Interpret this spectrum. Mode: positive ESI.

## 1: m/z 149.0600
- 88.883 | 196
- 105.034 | 5322 C7H5O+ (loss of C2H4O)
- 121.029 | 614 C7H5O2+ (loss of C2H4)
- 130.030 | 377
- 149.060 | 9999 precursor
Call: Likely formula C9H8O2 ([M+H]+, ion C9H9O2+). Estimated probability 0.96. RT = 0.4 min.
Ranked candidates for C9H8O2 [M+H]+: Vinyl benzoate, C=COC(=O)c1ccccc1, p=0.38; 2,4-benzodioxepine, C1=c2ccccc2=COCO1, p=0.04; not listed, p=0.58

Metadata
Mass spectrometer: Q Exactive
Method: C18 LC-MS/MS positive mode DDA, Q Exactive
Run type: blank
Title: phase 3 300 human teeth samples
